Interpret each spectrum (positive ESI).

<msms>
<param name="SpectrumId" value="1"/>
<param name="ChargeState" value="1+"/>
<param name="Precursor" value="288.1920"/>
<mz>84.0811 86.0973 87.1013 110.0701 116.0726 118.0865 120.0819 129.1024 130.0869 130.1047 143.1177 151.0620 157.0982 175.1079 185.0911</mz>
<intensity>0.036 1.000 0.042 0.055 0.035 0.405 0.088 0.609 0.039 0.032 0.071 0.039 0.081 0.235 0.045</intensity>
<annotation>"" "C5H12N+" "" "C5H8N3+" "" "C5H12NO2+" "C8H10N+" "C6H13N2O+" "" "" "C7H15N2O+" "" "C7H13N2O2+" "C7H15N2O3+" "C8H13N2O3+"</annotation>
</msms>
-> Ion C13H26N3O4+, likely [M+H]+ of C13H25N3O4; structure open. Class: Polypeptides. (p = 0.92). Retention 139 s.
Possible structures for C13H25N3O4 [M+H]+ (probability): Ile-Gly-Val, CCC(C)C(N)C(=O)NCC(=O)NC(C(=O)O)C(C)C 13% | Leu-Gly-Val, CC(C)CC(N)C(=O)NCC(=O)NC(C(=O)O)C(C)C 11% | not listed 76%

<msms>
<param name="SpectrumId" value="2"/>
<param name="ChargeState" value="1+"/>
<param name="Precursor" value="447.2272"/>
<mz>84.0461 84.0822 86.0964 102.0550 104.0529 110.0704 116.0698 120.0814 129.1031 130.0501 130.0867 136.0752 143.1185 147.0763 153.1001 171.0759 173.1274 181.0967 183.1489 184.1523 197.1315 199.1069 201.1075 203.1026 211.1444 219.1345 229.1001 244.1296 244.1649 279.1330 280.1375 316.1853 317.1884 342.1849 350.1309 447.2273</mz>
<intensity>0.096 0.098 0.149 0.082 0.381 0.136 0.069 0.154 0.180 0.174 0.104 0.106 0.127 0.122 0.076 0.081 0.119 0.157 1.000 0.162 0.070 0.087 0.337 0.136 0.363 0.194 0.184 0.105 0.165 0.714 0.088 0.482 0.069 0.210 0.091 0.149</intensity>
<annotation>"C4H6NO+" "C5H10N+" "C5H12N+" "C4H8NO2+" "C4H10NS+" "C5H8N3+" "C5H10NO2+" "C8H10N+" "C6H13N2O+" "C5H8NO3+" "C6H12NO2+" "C8H10NO+" "C7H15N2O+" "C5H11N2O3+" "" "C7H11N2O3+" "C8H17N2O2+" "C9H13N2O2+" "C10H19N2O+" "" "C15H17+" "C9H15N2O3+" "C9H17N2OS+" "C8H15N2O4+" "C11H19N2O2+" "C9H19N2O4+" "" "C10H18N3O4+" "C11H22N3O3+" "" "" "" "" "" "" "C19H35N4O6S+ precursor"</annotation>
</msms>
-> Ion C19H35N4O6S+, likely [M+H]+ of C19H34N4O6S; structure open. (p = 0.96). Retention 142 s.

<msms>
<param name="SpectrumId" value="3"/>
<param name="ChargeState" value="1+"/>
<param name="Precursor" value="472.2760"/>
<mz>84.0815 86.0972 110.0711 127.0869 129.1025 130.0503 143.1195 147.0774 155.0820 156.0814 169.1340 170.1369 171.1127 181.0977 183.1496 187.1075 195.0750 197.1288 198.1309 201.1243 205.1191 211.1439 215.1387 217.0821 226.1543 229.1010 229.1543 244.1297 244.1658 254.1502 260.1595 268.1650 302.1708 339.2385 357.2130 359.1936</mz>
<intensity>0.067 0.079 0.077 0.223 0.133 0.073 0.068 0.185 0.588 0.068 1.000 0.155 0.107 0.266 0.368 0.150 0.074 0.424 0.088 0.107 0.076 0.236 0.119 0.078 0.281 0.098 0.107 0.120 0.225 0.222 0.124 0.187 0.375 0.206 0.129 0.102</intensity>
<annotation>"C5H10N+" "C5H12N+" "C5H8N3+" "C6H11N2O+" "C6H13N2O+" "C5H8NO3+" "C7H15N2O+" "C5H11N2O3+" "C7H11N2O2+" "C11H10N+" "C9H17N2O+" "" "C8H15N2O2+" "C9H13N2O2+" "C10H19N2O+" "C8H15N2O3+" "" "C10H17N2O2+" "" "C9H17N2O3+" "C8H17N2O4+" "C11H19N2O2+" "C10H19N2O3+" "C8H13N2O5+" "C11H20N3O2+" "" "C11H21N2O3+" "C10H18N3O4+" "C11H22N3O3+" "C12H20N3O3+" "C11H22N3O4+" "C13H22N3O3+" "" "" "C16H29N4O5+" ""</annotation>
</msms>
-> Ion C21H38N5O7+, likely [M+H]+ of C21H37N5O7; structure open. Class: Polypeptides. (p = 0.96). Retention 147 s.
Possible structures for C21H37N5O7 [M+H]+ (probability): CC(C)CC(N)C(=O)NCC(=O)N1CCCC1C(=O)NC(C(=O)NC(CO)C(=O)O)C(C)C (in silico) 5% | CCC(C)C(N)C(=O)NCC(=O)N1CCCC1C(=O)NC(C(=O)NC(CO)C(=O)O)C(C)C (in silico) 5% | not listed 90%

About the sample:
Source given for the study: environmental samples
Acquired on: maXis
Preparation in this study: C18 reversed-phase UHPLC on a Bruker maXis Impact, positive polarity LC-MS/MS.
Material: bacterial isolate
Setting: cave
Project: Cave Bacteria Metabolic Profiling
Accession: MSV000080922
